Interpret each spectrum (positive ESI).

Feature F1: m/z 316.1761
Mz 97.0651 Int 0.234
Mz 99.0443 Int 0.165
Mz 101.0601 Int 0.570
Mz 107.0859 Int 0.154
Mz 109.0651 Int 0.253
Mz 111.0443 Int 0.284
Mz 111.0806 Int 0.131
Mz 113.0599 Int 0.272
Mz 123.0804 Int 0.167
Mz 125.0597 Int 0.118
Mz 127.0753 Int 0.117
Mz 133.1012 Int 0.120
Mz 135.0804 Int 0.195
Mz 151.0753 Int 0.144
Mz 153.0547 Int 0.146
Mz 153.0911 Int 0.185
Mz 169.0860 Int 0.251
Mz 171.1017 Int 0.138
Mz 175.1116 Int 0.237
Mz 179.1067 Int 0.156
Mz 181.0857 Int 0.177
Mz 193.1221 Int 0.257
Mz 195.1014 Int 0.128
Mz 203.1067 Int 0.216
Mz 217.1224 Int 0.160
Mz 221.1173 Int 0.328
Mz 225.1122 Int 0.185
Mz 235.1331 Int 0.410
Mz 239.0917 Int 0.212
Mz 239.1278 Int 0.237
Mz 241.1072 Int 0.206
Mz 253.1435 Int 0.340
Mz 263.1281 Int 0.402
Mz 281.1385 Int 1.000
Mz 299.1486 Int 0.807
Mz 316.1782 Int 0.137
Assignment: The ion is C15H26NO6+. RT = 4.5 min.
Peak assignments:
97.0651 C6H9O+
99.0443 C5H7O2+
101.0601 C5H9O2+
107.0859 C8H11+
109.0651 C7H9O+
111.0443 C6H7O2+
111.0806 C7H11O+
113.0599 C6H9O2+
123.0804 C8H11O+ (C7H15NO5 lost)
125.0597 C7H9O2+ (C8H17NO4 lost)
127.0753 C7H11O2+ (C8H15NO4 lost)
133.1012 C10H13+ (C5H13NO6 lost)
135.0804 C9H11O+ (C6H15NO5 lost)
151.0753 C9H11O2+ (C6H15NO4 lost)
153.0547 C8H9O3+ (C7H17NO3 lost)
153.0911 C9H13O2+ (C6H13NO4 lost)
169.0860 C9H13O3+ (C6H13NO3 lost)
171.1017 C9H15O3+ (C6H11NO3 lost)
175.1116 C12H15O+ (C3H11NO5 lost)
179.1067 C11H15O2+ (C4H11NO4 lost)
181.0857 C10H13O3+ (C5H13NO3 lost)
193.1221 C12H17O2+ (C3H9NO4 lost)
195.1014 C11H15O3+ (C4H11NO3 lost)
203.1067 C13H15O2+ (C2H11NO4 lost)
217.1224 C14H17O2+ (CH9NO4 lost)
221.1173 C13H17O3+ (C2H9NO3 lost)
225.1122 C12H17O4+ (C3H9NO2 lost)
235.1331 C14H19O3+ (CH7NO3 lost)
239.0917 C12H15O5+ (C3H11NO lost)
239.1278 C13H19O4+ (C2H7NO2 lost)
241.1072 C12H17O5+ (C3H9NO lost)
253.1435 C14H21O4+ (CH5NO2 lost)
263.1281 C15H19O4+ (2 H2O + NH3 lost)
281.1385 C15H21O5+ (H2O + NH3 lost)
299.1486 C15H23O6+ (NH3 lost)
316.1782 precursor

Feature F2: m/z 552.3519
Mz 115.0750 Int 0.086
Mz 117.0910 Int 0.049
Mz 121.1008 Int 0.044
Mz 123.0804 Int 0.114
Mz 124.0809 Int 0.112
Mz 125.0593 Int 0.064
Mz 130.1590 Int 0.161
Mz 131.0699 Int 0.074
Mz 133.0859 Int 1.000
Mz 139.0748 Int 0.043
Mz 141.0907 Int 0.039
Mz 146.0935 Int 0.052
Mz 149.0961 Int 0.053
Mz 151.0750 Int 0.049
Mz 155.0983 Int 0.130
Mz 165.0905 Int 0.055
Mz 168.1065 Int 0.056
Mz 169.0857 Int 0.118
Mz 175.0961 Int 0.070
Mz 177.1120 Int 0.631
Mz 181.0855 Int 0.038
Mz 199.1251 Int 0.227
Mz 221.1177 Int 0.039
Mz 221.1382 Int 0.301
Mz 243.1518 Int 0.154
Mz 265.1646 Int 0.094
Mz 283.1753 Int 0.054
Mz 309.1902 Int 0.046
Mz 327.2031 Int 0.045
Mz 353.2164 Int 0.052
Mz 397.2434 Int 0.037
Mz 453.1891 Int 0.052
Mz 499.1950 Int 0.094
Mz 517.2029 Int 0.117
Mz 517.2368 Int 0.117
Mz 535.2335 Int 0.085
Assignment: No confident match or formula. RT = 4.5 min

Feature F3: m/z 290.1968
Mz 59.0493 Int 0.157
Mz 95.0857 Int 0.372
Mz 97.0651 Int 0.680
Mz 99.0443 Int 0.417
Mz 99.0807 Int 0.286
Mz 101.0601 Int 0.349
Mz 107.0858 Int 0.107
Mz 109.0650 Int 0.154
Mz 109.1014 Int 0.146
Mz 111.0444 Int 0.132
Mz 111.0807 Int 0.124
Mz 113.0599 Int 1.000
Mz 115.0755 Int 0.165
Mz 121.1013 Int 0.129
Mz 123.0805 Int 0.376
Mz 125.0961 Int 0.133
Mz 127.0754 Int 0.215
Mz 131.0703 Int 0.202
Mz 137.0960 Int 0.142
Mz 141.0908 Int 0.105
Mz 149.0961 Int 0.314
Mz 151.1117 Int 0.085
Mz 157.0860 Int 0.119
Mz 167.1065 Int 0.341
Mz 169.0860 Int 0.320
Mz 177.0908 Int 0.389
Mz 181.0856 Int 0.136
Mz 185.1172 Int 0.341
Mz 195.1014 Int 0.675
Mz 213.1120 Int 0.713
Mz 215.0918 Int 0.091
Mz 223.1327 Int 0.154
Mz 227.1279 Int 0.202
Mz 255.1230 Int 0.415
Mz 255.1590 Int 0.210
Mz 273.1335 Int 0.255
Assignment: Likely formula C14H24O5 ([M+NH4]+, ion C14H28NO5+). RT = 4.5 min.
Peak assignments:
59.0493 C3H7O+
95.0857 C7H11+ (C7H17NO5 lost)
97.0651 C6H9O+ (C8H19NO4 lost)
99.0443 C5H7O2+ (C9H21NO3 lost)
99.0807 C6H11O+ (C8H17NO4 lost)
101.0601 C5H9O2+ (C9H19NO3 lost)
107.0858 C8H11+ (C6H17NO5 lost)
109.0650 C7H9O+ (C7H19NO4 lost)
109.1014 C8H13+ (C6H15NO5 lost)
111.0444 C6H7O2+ (C8H21NO3 lost)
111.0807 C7H11O+ (C7H17NO4 lost)
113.0599 C6H9O2+ (C8H19NO3 lost)
115.0755 C6H11O2+ (C8H17NO3 lost)
121.1013 C9H13+ (C5H15NO5 lost)
123.0805 C8H11O+ (C6H17NO4 lost)
125.0961 C8H13O+ (C6H15NO4 lost)
127.0754 C7H11O2+ (C7H17NO3 lost)
131.0703 C6H11O3+ (C8H17NO2 lost)
137.0960 C9H13O+ (C5H15NO4 lost)
141.0908 C8H13O2+ (C6H15NO3 lost)
149.0961 C10H13O+ (C4H15NO4 lost)
151.1117 C10H15O+ (C4H13NO4 lost)
157.0860 C8H13O3+ (C6H15NO2 lost)
177.0908 C11H13O2+ (C3H15NO3 lost)
185.1172 C10H17O3+ (C4H11NO2 lost)
195.1014 C11H15O3+ (C3H13NO2 lost)
213.1120 C11H17O4+ (C3H11NO lost)
223.1327 C13H19O3+ (CH9NO2 lost)
227.1279 C12H19O4+ (C2H9NO lost)
255.1590 C14H23O4+ (H2O + NH3 lost)

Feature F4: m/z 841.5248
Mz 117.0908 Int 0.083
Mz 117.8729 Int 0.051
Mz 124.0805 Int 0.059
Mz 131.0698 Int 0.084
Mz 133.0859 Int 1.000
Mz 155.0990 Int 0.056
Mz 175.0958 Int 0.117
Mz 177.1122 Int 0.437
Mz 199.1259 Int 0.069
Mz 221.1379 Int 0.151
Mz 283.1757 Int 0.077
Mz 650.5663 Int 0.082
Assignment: Not annotated. RT = 4.5 min

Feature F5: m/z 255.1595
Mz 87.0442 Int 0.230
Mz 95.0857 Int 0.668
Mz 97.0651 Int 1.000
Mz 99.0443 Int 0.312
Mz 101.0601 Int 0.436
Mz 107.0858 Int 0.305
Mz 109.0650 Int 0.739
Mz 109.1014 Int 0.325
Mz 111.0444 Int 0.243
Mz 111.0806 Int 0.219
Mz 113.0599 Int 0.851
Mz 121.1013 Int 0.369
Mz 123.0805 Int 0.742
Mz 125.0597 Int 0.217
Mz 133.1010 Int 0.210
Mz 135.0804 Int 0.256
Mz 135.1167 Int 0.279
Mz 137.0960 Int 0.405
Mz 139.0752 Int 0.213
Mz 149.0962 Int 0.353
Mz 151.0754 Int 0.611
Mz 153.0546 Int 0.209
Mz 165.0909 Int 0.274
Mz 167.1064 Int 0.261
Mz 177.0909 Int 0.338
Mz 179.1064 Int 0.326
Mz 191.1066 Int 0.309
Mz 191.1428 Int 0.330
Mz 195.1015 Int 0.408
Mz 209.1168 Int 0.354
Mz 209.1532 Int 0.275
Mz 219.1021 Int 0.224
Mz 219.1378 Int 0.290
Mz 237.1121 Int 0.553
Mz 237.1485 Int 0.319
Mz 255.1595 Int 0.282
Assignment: The ion is C14H23O4+. RT = 4.6 min.
Peak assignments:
87.0442 C4H7O2+ (C10H16O2 lost)
95.0857 C7H11+ (C7H12O4 lost)
97.0651 C6H9O+ (C8H14O3 lost)
99.0443 C5H7O2+ (C9H16O2 lost)
101.0601 C5H9O2+ (C9H14O2 lost)
107.0858 C8H11+ (C6H12O4 lost)
109.0650 C7H9O+ (C7H14O3 lost)
109.1014 C8H13+ (C6H10O4 lost)
111.0444 C6H7O2+ (C8H16O2 lost)
111.0806 C7H11O+ (C7H12O3 lost)
113.0599 C6H9O2+ (C8H14O2 lost)
121.1013 C9H13+ (C5H10O4 lost)
123.0805 C8H11O+ (C6H12O3 lost)
125.0597 C7H9O2+ (C7H14O2 lost)
133.1010 C10H13+ (C4H10O4 lost)
135.0804 C9H11O+ (C5H12O3 lost)
135.1167 C10H15+ (C4H8O4 lost)
137.0960 C9H13O+ (C5H10O3 lost)
139.0752 C8H11O2+ (C6H12O2 lost)
149.0962 C10H13O+ (C4H10O3 lost)
151.0754 C9H11O2+ (C5H12O2 lost)
153.0546 C8H9O3+ (C6H14O lost)
165.0909 C10H13O2+ (C4H10O2 lost)
167.1064 C10H15O2+ (C4H8O2 lost)
177.0909 C11H13O2+ (C3H10O2 lost)
179.1064 C11H15O2+ (C3H8O2 lost)
191.1066 C12H15O2+ (C2H8O2 lost)
191.1428 C13H19O+ (CH2O2 + H2O lost)
195.1015 C11H15O3+ (C3H8O lost)
209.1168 C12H17O3+ (C2H6O lost)
209.1532 C13H21O2+ (CH2O2 lost)
219.1378 C14H19O2+ (2 H2O lost)
237.1485 C14H21O3+ (H2O lost)
255.1595 precursor

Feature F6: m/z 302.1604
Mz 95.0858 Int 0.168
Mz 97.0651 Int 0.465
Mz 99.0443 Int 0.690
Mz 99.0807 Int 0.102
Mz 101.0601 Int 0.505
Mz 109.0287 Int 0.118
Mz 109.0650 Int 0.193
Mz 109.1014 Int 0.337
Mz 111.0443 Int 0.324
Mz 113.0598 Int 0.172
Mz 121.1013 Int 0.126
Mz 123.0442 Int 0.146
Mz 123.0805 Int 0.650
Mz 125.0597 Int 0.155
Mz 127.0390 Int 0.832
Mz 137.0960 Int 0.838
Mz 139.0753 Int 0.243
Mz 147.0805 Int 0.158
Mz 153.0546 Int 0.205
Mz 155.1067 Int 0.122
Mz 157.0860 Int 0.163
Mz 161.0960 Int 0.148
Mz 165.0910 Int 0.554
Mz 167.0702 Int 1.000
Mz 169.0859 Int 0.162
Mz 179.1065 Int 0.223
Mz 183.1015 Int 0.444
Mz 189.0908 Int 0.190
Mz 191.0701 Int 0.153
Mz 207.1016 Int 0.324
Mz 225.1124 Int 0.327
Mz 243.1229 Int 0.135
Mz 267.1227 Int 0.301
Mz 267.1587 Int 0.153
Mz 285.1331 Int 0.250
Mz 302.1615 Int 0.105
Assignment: Likely formula C14H20O6 ([M+NH4]+, ion C14H24NO6+). RT = 4.6 min.
Peak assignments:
95.0858 C7H11+
97.0651 C6H9O+
99.0443 C5H7O2+
99.0807 C6H11O+
101.0601 C5H9O2+
109.0287 C6H5O2+ (C8H19NO4 lost)
109.0650 C7H9O+ (C7H15NO5 lost)
109.1014 C8H13+ (C6H11NO6 lost)
111.0443 C6H7O2+ (C8H17NO4 lost)
113.0598 C6H9O2+ (C8H15NO4 lost)
121.1013 C9H13+ (C5H11NO6 lost)
123.0442 C7H7O2+ (C7H17NO4 lost)
123.0805 C8H11O+ (C6H13NO5 lost)
125.0597 C7H9O2+ (C7H15NO4 lost)
127.0390 C6H7O3+ (C8H17NO3 lost)
137.0960 C9H13O+ (C5H11NO5 lost)
139.0753 C8H11O2+ (C6H13NO4 lost)
147.0805 C10H11O+ (C4H13NO5 lost)
153.0546 C8H9O3+ (C6H15NO3 lost)
155.1067 C9H15O2+ (C5H9NO4 lost)
157.0860 C8H13O3+ (C6H11NO3 lost)
161.0960 C11H13O+ (C3H11NO5 lost)
165.0910 C10H13O2+ (C4H11NO4 lost)
167.0702 C9H11O3+ (C5H13NO3 lost)
169.0859 C9H13O3+ (C5H11NO3 lost)
179.1065 C11H15O2+ (C3H9NO4 lost)
183.1015 C10H15O3+ (C4H9NO3 lost)
189.0908 C12H13O2+ (C2H11NO4 lost)
191.0701 C11H11O3+ (C3H13NO3 lost)
207.1016 C12H15O3+ (C2H9NO3 lost)
225.1124 C12H17O4+ (C2H7NO2 lost)
243.1229 C12H19O5+ (C2H5NO lost)
267.1227 C14H19O5+ (H2O + NH3 lost)
285.1331 C14H21O6+ (NH3 lost)
302.1615 precursor

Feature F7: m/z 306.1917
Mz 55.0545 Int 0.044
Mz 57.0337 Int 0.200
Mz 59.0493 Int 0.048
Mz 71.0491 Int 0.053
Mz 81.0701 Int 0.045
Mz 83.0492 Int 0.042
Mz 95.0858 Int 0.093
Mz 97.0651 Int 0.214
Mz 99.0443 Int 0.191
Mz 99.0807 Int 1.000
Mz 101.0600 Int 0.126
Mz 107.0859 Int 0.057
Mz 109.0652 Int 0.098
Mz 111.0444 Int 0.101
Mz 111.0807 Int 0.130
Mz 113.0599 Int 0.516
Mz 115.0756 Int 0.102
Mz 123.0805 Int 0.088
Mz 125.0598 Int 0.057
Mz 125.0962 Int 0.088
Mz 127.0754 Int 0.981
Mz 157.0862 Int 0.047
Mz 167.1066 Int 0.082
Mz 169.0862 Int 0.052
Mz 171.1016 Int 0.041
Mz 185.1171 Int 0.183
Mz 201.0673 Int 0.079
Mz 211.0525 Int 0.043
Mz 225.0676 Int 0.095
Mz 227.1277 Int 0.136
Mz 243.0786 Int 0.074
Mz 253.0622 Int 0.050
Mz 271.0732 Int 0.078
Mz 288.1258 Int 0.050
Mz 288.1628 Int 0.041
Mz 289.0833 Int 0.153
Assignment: Likely formula C14H24O6 ([M+NH4]+, ion C14H28NO6+). RT = 4.6 min.
Peak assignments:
55.0545 C4H7+
57.0337 C3H5O+
59.0493 C3H7O+
71.0491 C4H7O+
81.0701 C6H9+
83.0492 C5H7O+
95.0858 C7H11+
97.0651 C6H9O+
99.0443 C5H7O2+
99.0807 C6H11O+
101.0600 C5H9O2+
107.0859 C8H11+ (C6H17NO6 lost)
109.0652 C7H9O+ (C7H19NO5 lost)
111.0444 C6H7O2+ (C8H21NO4 lost)
111.0807 C7H11O+ (C7H17NO5 lost)
113.0599 C6H9O2+ (C8H19NO4 lost)
115.0756 C6H11O2+ (C8H17NO4 lost)
123.0805 C8H11O+ (C6H17NO5 lost)
125.0598 C7H9O2+ (C7H19NO4 lost)
125.0962 C8H13O+ (C6H15NO5 lost)
127.0754 C7H11O2+ (C7H17NO4 lost)
157.0862 C8H13O3+ (C6H15NO3 lost)
167.1066 C10H15O2+ (C4H13NO4 lost)
171.1016 C9H15O3+ (C5H13NO3 lost)
185.1171 C10H17O3+ (C4H11NO3 lost)
227.1277 C12H19O4+ (C2H9NO2 lost)

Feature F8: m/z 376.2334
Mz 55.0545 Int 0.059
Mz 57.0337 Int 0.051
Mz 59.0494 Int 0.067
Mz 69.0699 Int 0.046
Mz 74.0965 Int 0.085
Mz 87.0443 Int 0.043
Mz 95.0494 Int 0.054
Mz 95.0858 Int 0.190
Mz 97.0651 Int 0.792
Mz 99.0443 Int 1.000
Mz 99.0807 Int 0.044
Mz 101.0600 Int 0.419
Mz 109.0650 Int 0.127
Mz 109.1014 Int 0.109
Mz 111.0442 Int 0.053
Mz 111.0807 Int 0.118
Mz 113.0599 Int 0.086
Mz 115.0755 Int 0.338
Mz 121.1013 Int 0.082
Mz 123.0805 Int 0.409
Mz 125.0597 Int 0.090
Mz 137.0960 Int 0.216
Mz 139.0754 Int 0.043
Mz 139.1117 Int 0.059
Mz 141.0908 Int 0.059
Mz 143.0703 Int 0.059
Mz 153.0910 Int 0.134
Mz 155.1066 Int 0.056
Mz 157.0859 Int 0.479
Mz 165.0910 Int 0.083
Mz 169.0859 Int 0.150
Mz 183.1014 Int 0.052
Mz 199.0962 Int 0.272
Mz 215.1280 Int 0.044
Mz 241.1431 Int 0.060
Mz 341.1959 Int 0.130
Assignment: Likely formula C18H30O7 ([M+NH4]+, ion C18H34NO7+). RT = 4.6 min.
Peak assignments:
55.0545 C4H7+
57.0337 C3H5O+
59.0494 C3H7O+
69.0699 C5H9+
87.0443 C4H7O2+
95.0494 C6H7O+
95.0858 C7H11+
97.0651 C6H9O+
99.0443 C5H7O2+
99.0807 C6H11O+
101.0600 C5H9O2+
109.0650 C7H9O+
109.1014 C8H13+
111.0442 C6H7O2+
111.0807 C7H11O+
113.0599 C6H9O2+
115.0755 C6H11O2+
121.1013 C9H13+
123.0805 C8H11O+
125.0597 C7H9O2+
137.0960 C9H13O+
139.0754 C8H11O2+
139.1117 C9H15O+
141.0908 C8H13O2+
143.0703 C7H11O3+
153.0910 C9H13O2+
155.1066 C9H15O2+
157.0859 C8H13O3+
165.0910 C10H13O2+
169.0859 C9H13O3+
183.1014 C10H15O3+ (C8H19NO4 lost)
199.0962 C10H15O4+ (C8H19NO3 lost)
215.1280 C11H19O4+ (C7H15NO3 lost)
241.1431 C13H21O4+ (C5H13NO3 lost)
341.1959 C18H29O6+ (H2O + NH3 lost)

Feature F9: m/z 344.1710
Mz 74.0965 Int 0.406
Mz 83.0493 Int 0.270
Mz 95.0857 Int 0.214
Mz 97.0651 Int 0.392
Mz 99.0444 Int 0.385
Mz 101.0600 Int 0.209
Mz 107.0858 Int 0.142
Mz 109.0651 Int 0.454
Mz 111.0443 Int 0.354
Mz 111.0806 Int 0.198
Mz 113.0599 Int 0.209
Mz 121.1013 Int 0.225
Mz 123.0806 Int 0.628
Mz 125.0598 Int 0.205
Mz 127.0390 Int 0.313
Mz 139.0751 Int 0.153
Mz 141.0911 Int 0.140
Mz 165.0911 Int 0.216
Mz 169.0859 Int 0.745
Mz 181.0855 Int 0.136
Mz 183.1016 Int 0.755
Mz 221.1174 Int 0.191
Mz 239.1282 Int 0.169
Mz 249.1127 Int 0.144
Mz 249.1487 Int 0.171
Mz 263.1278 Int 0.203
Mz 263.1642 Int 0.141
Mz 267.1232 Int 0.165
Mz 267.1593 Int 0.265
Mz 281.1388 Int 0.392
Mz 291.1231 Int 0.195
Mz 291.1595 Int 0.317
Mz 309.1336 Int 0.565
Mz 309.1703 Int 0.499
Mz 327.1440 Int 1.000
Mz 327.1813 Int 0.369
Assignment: The ion is C16H26NO7+. RT = 4.6 min.
Peak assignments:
83.0493 C5H7O+
95.0857 C7H11+
97.0651 C6H9O+
99.0444 C5H7O2+
101.0600 C5H9O2+
107.0858 C8H11+
109.0651 C7H9O+
111.0443 C6H7O2+
111.0806 C7H11O+
113.0599 C6H9O2+
121.1013 C9H13+
123.0806 C8H11O+
125.0598 C7H9O2+
127.0390 C6H7O3+
139.0751 C8H11O2+
141.0911 C8H13O2+
165.0911 C10H13O2+ (C6H13NO5 lost)
169.0859 C9H13O3+ (C7H13NO4 lost)
181.0855 C10H13O3+ (C6H13NO4 lost)
183.1016 C10H15O3+ (C6H11NO4 lost)
221.1174 C13H17O3+ (C3H9NO4 lost)
239.1282 C13H19O4+ (C3H7NO3 lost)
249.1127 C14H17O4+ (C2H9NO3 lost)
249.1487 C15H21O3+ (CH5NO4 lost)
263.1278 C15H19O4+ (CH7NO3 lost)
267.1232 C14H19O5+ (C2H7NO2 lost)
267.1593 C15H23O4+ (CH3NO3 lost)
281.1388 C15H21O5+ (CH5NO2 lost)
291.1231 C16H19O5+ (2 H2O + NH3 lost)
309.1336 C16H21O6+ (H2O + NH3 lost)
327.1440 C16H23O7+ (NH3 lost)

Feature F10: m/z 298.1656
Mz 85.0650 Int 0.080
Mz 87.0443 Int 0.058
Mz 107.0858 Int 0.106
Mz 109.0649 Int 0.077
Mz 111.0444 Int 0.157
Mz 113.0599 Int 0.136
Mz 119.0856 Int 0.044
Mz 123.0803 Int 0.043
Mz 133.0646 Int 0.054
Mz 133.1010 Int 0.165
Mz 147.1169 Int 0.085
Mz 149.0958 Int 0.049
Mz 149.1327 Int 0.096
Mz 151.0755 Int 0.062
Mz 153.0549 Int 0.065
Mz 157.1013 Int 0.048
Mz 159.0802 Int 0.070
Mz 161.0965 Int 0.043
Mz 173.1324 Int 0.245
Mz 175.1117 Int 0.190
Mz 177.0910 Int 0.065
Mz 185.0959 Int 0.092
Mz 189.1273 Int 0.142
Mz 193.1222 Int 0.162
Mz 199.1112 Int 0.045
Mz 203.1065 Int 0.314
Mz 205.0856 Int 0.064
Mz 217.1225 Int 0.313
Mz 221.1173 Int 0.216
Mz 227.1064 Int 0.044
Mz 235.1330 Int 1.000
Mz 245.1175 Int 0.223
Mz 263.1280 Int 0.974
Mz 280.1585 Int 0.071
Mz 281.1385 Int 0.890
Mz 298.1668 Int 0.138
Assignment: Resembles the [M+NH4]+ spectrum of Ambrosic acid (C=C(C(=O)O)C1CC2(C)C(=O)CCC23OC1CC3C, m/z 282.1700); the precursor differs by +O. (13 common, 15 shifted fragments) So [M+NH4]+ of C15H20O5. The link is tentative. RT = 4.7 min.
Peak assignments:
85.0650 C5H9O+
107.0858 C8H11+ (C7H13NO5 lost)
109.0649 C7H9O+ (C8H15NO4 lost)
119.0856 C9H11+ (C6H13NO5 lost)
123.0803 C8H11O+ (C7H13NO4 lost)
133.1010 C10H13+ (C5H11NO5 lost)
147.1169 C11H15+ (C4H9NO5 lost)
149.0958 C10H13O+ (C5H11NO4 lost)
157.1013 C12H13+ (C3H11NO5 lost)
159.0802 C11H11O+ (C4H13NO4 lost)
161.0965 C11H13O+ (C4H11NO4 lost)
173.1324 C13H17+ (C2H7NO5 lost)
175.1117 C12H15O+ (C3H9NO4 lost)
177.0910 C11H13O2+ (C4H11NO3 lost)
185.0959 C13H13O+ (C2H11NO4 lost)
189.1273 C13H17O+ (C2H7NO4 lost)
193.1222 C12H17O2+ (C3H7NO3 lost)
199.1112 C14H15O+ (CH9NO4 lost)
203.1065 C13H15O2+ (C2H9NO3 lost)
217.1225 C14H17O2+ (CH7NO3 lost)
227.1064 C15H15O2+ (H9NO3 lost)
235.1330 C14H19O3+ (CH5NO2 lost)
245.1175 C15H17O3+ (2 H2O + NH3 lost)
263.1280 C15H19O4+ (H2O + NH3 lost)
281.1385 C15H21O5+ (NH3 lost)
298.1668 precursor

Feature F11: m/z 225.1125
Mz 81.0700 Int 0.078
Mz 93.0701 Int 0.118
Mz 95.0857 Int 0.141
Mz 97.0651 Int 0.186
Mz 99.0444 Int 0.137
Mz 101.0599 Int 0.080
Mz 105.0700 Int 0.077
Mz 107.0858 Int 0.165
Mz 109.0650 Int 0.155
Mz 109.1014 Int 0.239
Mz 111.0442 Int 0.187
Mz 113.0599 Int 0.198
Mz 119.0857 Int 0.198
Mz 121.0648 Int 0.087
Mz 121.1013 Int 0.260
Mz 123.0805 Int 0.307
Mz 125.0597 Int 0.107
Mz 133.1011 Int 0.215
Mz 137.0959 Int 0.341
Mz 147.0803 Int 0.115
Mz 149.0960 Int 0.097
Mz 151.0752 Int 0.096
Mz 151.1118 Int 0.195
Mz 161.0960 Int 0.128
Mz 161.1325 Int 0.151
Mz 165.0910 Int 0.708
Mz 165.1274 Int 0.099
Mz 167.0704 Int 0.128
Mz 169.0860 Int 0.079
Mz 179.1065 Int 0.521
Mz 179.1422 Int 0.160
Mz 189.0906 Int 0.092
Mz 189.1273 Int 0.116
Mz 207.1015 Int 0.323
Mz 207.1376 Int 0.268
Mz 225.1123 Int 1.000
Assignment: The ion is C12H17O4+. RT = 4.7 min.
Peak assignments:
81.0700 C6H9+ (C6H8O4 lost)
93.0701 C7H9+ (C5H8O4 lost)
95.0857 C7H11+ (C5H6O4 lost)
97.0651 C6H9O+ (C6H8O3 lost)
99.0444 C5H7O2+ (C7H10O2 lost)
101.0599 C5H9O2+ (C7H8O2 lost)
105.0700 C8H9+ (C4H8O4 lost)
107.0858 C8H11+ (C4H6O4 lost)
109.0650 C7H9O+ (C5H8O3 lost)
109.1014 C8H13+ (C4H4O4 lost)
111.0442 C6H7O2+ (C6H10O2 lost)
113.0599 C6H9O2+ (C6H8O2 lost)
119.0857 C9H11+ (C3H6O4 lost)
121.0648 C8H9O+ (C4H8O3 lost)
121.1013 C9H13+ (C3H4O4 lost)
123.0805 C8H11O+ (C4H6O3 lost)
125.0597 C7H9O2+ (C5H8O2 lost)
133.1011 C10H13+ (C2H4O4 lost)
137.0959 C9H13O+ (C3H4O3 lost)
147.0803 C10H11O+ (C2H6O3 lost)
149.0960 C10H13O+ (C2H4O3 lost)
151.0752 C9H11O2+ (C3H6O2 lost)
151.1118 C10H15O+ (C2H2O3 lost)
161.0960 C11H13O+ (CH2O2 + H2O lost)
165.0910 C10H13O2+ (C2H4O2 lost)
167.0704 C9H11O3+ (C3H6O lost)
169.0860 C9H13O3+ (C3H4O lost)
179.1065 C11H15O2+ (CH2O2 lost)
189.0906 C12H13O2+ (2 H2O lost)
207.1015 C12H15O3+ (H2O lost)
225.1123 precursor

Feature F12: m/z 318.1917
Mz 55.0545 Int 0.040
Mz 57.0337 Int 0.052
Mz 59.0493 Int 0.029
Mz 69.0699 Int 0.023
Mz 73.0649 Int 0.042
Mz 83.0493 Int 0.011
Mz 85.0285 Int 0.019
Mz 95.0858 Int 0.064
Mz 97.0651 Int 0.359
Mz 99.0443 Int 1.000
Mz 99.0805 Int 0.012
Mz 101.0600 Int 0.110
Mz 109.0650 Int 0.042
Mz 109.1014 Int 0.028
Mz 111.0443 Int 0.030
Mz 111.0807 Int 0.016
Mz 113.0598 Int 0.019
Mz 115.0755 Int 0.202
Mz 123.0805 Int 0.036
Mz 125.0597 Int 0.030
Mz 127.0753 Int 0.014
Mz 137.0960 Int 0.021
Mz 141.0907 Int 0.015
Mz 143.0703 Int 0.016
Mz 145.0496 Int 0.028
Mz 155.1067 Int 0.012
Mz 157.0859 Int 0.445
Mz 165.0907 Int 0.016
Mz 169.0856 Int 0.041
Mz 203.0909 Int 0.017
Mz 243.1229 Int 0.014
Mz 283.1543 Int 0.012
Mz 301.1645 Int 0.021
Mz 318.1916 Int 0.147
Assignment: The ion is C15H28NO6+. RT = 4.7 min.
Peak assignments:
55.0545 C4H7+
57.0337 C3H5O+
73.0649 C4H9O+
95.0858 C7H11+
97.0651 C6H9O+
99.0443 C5H7O2+
101.0600 C5H9O2+
109.0650 C7H9O+
115.0755 C6H11O2+
157.0859 C8H13O3+ (C7H15NO3 lost)
169.0856 C9H13O3+ (C6H15NO3 lost)
318.1916 precursor

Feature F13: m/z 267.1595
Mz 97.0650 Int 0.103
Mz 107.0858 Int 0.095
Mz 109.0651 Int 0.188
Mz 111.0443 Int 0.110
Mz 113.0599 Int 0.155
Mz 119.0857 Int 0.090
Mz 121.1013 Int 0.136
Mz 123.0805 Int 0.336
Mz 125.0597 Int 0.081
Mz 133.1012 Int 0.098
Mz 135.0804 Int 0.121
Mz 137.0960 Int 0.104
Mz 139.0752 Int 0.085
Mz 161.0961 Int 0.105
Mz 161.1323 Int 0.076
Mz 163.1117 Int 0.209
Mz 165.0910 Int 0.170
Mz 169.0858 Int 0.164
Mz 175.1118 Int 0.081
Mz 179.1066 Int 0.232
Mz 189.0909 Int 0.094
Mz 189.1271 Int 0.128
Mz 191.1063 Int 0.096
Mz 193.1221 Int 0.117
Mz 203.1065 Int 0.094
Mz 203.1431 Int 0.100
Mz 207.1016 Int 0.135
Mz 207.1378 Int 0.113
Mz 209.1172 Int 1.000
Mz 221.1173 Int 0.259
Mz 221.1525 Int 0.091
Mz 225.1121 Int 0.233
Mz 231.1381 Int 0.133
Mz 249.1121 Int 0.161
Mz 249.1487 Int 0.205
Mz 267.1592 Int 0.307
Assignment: The ion is C15H23O4+. RT = 4.7 min.
Peak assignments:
97.0650 C6H9O+ (C9H14O3 lost)
107.0858 C8H11+ (C7H12O4 lost)
109.0651 C7H9O+ (C8H14O3 lost)
111.0443 C6H7O2+ (C9H16O2 lost)
113.0599 C6H9O2+ (C9H14O2 lost)
119.0857 C9H11+ (C6H12O4 lost)
121.1013 C9H13+ (C6H10O4 lost)
123.0805 C8H11O+ (C7H12O3 lost)
125.0597 C7H9O2+ (C8H14O2 lost)
133.1012 C10H13+ (C5H10O4 lost)
135.0804 C9H11O+ (C6H12O3 lost)
137.0960 C9H13O+ (C6H10O3 lost)
139.0752 C8H11O2+ (C7H12O2 lost)
161.0961 C11H13O+ (C4H10O3 lost)
161.1323 C12H17+ (C3H6O4 lost)
163.1117 C11H15O+ (C4H8O3 lost)
165.0910 C10H13O2+ (C5H10O2 lost)
169.0858 C9H13O3+ (C6H10O lost)
175.1118 C12H15O+ (C3H8O3 lost)
179.1066 C11H15O2+ (C4H8O2 lost)
189.0909 C12H13O2+ (C3H10O2 lost)
189.1271 C13H17O+ (C2H6O3 lost)
191.1063 C12H15O2+ (C3H8O2 lost)
193.1221 C12H17O2+ (C3H6O2 lost)
203.1065 C13H15O2+ (C2H8O2 lost)
203.1431 C14H19O+ (CH2O2 + H2O lost)
207.1016 C12H15O3+ (C3H8O lost)
207.1378 C13H19O2+ (C2H4O2 lost)
209.1172 C12H17O3+ (C3H6O lost)
221.1173 C13H17O3+ (C2H6O lost)
225.1121 C12H17O4+ (C3H6 lost)
231.1381 C15H19O2+ (2 H2O lost)
249.1487 C15H21O3+ (H2O lost)
267.1592 precursor

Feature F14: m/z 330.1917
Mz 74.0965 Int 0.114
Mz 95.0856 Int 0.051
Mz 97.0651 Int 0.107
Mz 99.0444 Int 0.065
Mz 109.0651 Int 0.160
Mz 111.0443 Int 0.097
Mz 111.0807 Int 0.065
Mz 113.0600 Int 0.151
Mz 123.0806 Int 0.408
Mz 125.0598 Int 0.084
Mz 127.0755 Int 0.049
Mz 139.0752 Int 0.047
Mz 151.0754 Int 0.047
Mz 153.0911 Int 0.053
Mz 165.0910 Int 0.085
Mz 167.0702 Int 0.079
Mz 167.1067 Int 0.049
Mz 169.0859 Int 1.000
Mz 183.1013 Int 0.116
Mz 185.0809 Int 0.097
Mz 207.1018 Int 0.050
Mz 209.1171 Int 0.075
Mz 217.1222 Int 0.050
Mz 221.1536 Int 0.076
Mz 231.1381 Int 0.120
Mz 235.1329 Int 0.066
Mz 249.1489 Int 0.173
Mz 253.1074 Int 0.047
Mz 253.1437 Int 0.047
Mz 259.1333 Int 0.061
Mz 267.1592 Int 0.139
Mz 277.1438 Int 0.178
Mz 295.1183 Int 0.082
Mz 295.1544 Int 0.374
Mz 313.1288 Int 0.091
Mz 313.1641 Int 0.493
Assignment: The ion is C16H28NO6+. RT = 4.7 min.
Peak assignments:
95.0856 C7H11+
97.0651 C6H9O+
99.0444 C5H7O2+
109.0651 C7H9O+
111.0443 C6H7O2+
111.0807 C7H11O+
113.0600 C6H9O2+
123.0806 C8H11O+
125.0598 C7H9O2+
127.0755 C7H11O2+
139.0752 C8H11O2+ (C8H17NO4 lost)
151.0754 C9H11O2+ (C7H17NO4 lost)
153.0911 C9H13O2+ (C7H15NO4 lost)
165.0910 C10H13O2+ (C6H15NO4 lost)
167.0702 C9H11O3+ (C7H17NO3 lost)
167.1067 C10H15O2+ (C6H13NO4 lost)
169.0859 C9H13O3+ (C7H15NO3 lost)
183.1013 C10H15O3+ (C6H13NO3 lost)
185.0809 C9H13O4+ (C7H15NO2 lost)
209.1171 C12H17O3+ (C4H11NO3 lost)
217.1222 C14H17O2+ (C2H11NO4 lost)
221.1536 C14H21O2+ (C2H7NO4 lost)
231.1381 C15H19O2+ (CH9NO4 lost)
235.1329 C14H19O3+ (C2H9NO3 lost)
249.1489 C15H21O3+ (CH7NO3 lost)
253.1074 C13H17O5+ (C3H11NO lost)
253.1437 C14H21O4+ (C2H7NO2 lost)
259.1333 C16H19O3+ (H9NO3 lost)
267.1592 C15H23O4+ (CH5NO2 lost)
277.1438 C16H21O4+ (2 H2O + NH3 lost)
295.1544 C16H23O5+ (H2O + NH3 lost)
313.1641 C16H25O6+ (NH3 lost)

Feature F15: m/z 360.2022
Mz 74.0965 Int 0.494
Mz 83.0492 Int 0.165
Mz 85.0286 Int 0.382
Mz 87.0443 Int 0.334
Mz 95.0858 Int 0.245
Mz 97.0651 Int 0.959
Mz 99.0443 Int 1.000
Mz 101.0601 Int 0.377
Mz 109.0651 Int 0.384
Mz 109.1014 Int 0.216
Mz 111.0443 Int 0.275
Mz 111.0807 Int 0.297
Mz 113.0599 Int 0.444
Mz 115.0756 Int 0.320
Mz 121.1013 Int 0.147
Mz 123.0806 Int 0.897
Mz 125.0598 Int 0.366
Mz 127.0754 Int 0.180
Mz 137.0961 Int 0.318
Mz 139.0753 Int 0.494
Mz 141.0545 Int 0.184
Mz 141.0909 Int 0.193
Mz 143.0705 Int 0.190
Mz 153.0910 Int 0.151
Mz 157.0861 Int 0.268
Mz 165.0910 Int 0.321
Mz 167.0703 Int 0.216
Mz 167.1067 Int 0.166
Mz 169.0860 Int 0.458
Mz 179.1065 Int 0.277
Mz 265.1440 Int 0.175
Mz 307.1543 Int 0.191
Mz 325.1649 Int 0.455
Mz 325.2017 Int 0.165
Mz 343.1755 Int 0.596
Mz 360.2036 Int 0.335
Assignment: The ion is C17H30NO7+. RT = 4.7 min.
Peak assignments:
83.0492 C5H7O+
85.0286 C4H5O2+
87.0443 C4H7O2+
95.0858 C7H11+
97.0651 C6H9O+
99.0443 C5H7O2+
101.0601 C5H9O2+
109.0651 C7H9O+
109.1014 C8H13+
111.0443 C6H7O2+
111.0807 C7H11O+
113.0599 C6H9O2+
115.0756 C6H11O2+
121.1013 C9H13+
123.0806 C8H11O+
125.0598 C7H9O2+
127.0754 C7H11O2+
137.0961 C9H13O+
139.0753 C8H11O2+
141.0545 C7H9O3+
141.0909 C8H13O2+
143.0705 C7H11O3+
153.0910 C9H13O2+
157.0861 C8H13O3+
165.0910 C10H13O2+ (C7H17NO5 lost)
167.0703 C9H11O3+ (C8H19NO4 lost)
167.1067 C10H15O2+ (C7H15NO5 lost)
169.0860 C9H13O3+ (C8H17NO4 lost)
179.1065 C11H15O2+ (C6H15NO5 lost)
265.1440 C15H21O4+ (C2H9NO3 lost)
307.1543 C17H23O5+ (2 H2O + NH3 lost)
325.1649 C17H25O6+ (H2O + NH3 lost)
343.1755 C17H27O7+ (NH3 lost)
360.2036 precursor

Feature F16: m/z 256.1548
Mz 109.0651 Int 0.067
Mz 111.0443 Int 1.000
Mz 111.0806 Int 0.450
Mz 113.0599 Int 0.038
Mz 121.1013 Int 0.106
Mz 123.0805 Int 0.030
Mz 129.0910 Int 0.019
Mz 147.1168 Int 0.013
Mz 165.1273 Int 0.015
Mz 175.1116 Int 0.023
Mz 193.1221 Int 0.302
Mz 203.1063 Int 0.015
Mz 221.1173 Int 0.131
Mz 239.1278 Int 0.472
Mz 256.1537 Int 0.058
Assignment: The ion is C13H22NO4+. RT = 4.7 min.
Peak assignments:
109.0651 C7H9O+ (C6H13NO3 lost)
111.0443 C6H7O2+ (C7H15NO2 lost)
111.0806 C7H11O+ (C6H11NO3 lost)
121.1013 C9H13+ (C4H9NO4 lost)
193.1221 C12H17O2+ (CH5NO2 lost)
221.1173 C13H17O3+ (H2O + NH3 lost)
239.1278 C13H19O4+ (NH3 lost)
256.1537 precursor

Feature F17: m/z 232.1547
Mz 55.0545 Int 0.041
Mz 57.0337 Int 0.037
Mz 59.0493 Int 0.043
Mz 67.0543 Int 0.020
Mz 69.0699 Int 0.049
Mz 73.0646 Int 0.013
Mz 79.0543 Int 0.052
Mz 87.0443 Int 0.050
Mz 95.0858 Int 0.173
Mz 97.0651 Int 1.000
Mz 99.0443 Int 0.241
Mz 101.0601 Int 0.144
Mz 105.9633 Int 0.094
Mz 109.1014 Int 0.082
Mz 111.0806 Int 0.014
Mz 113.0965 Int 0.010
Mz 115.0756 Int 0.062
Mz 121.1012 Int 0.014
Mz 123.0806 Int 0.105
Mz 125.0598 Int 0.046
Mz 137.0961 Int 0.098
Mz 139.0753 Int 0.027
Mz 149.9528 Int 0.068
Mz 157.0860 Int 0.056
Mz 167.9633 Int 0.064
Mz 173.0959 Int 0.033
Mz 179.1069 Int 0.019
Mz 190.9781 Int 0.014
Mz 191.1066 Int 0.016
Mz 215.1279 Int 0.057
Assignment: Likely formula C11H18O4 ([M+NH4]+, ion C11H22NO4+). RT = 4.7 min.
Peak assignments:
55.0545 C4H7+ (C7H15NO4 lost)
59.0493 C3H7O+ (C8H15NO3 lost)
69.0699 C5H9+ (C6H13NO4 lost)
79.0543 C6H7+ (C5H15NO4 lost)
87.0443 C4H7O2+ (C7H15NO2 lost)
95.0858 C7H11+ (C4H11NO4 lost)
97.0651 C6H9O+ (C5H13NO3 lost)
99.0443 C5H7O2+ (C6H15NO2 lost)
101.0601 C5H9O2+ (C6H13NO2 lost)
109.1014 C8H13+ (C3H9NO4 lost)
115.0756 C6H11O2+ (C5H11NO2 lost)
123.0806 C8H11O+ (C3H11NO3 lost)
125.0598 C7H9O2+ (C4H13NO2 lost)
137.0961 C9H13O+ (C2H9NO3 lost)
157.0860 C8H13O3+ (C3H9NO lost)
215.1279 C11H19O4+ (NH3 lost)

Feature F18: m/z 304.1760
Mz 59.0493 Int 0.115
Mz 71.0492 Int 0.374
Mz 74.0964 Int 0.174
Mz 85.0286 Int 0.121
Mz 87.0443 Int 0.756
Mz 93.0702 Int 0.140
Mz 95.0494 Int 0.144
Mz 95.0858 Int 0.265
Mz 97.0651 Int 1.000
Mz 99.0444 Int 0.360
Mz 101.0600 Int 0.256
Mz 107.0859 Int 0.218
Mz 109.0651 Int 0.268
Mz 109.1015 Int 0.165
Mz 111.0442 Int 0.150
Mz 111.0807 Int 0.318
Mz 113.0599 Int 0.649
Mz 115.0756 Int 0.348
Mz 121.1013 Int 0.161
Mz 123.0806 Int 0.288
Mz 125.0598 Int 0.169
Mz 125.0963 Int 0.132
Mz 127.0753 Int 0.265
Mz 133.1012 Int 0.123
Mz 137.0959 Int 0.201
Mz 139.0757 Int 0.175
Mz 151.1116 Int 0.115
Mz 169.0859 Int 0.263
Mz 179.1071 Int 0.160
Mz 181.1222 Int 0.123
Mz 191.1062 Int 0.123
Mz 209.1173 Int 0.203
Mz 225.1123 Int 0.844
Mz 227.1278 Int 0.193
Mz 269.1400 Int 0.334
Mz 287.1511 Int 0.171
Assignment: The ion is C14H26NO6+. RT = 4.7 min.
Peak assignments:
59.0493 C3H7O+
71.0492 C4H7O+
85.0286 C4H5O2+
87.0443 C4H7O2+
93.0702 C7H9+
95.0494 C6H7O+
95.0858 C7H11+
97.0651 C6H9O+
99.0444 C5H7O2+
101.0600 C5H9O2+
107.0859 C8H11+ (C6H15NO6 lost)
109.0651 C7H9O+ (C7H17NO5 lost)
109.1015 C8H13+ (C6H13NO6 lost)
111.0442 C6H7O2+ (C8H19NO4 lost)
111.0807 C7H11O+ (C7H15NO5 lost)
113.0599 C6H9O2+ (C8H17NO4 lost)
115.0756 C6H11O2+ (C8H15NO4 lost)
121.1013 C9H13+ (C5H13NO6 lost)
123.0806 C8H11O+ (C6H15NO5 lost)
125.0598 C7H9O2+ (C7H17NO4 lost)
125.0963 C8H13O+ (C6H13NO5 lost)
127.0753 C7H11O2+ (C7H15NO4 lost)
133.1012 C10H13+ (C4H13NO6 lost)
137.0959 C9H13O+ (C5H13NO5 lost)
139.0757 C8H11O2+ (C6H15NO4 lost)
151.1116 C10H15O+ (C4H11NO5 lost)
169.0859 C9H13O3+ (C5H13NO3 lost)
179.1071 C11H15O2+ (C3H11NO4 lost)
181.1222 C11H17O2+ (C3H9NO4 lost)
191.1062 C12H15O2+ (C2H11NO4 lost)
209.1173 C12H17O3+ (C2H9NO3 lost)
225.1123 C12H17O4+ (C2H9NO2 lost)
227.1278 C12H19O4+ (C2H7NO2 lost)
269.1400 C14H21O5+ (H2O + NH3 lost)

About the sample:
Species named by the depositors: Cyanobacteria
Instrument: Q Exactive
Study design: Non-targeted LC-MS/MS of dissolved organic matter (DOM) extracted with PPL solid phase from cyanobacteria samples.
Preparation in this study: DOM extracted on PPL solid-phase cartridges; LC-MS/MS on a Q Exactive.
Sample: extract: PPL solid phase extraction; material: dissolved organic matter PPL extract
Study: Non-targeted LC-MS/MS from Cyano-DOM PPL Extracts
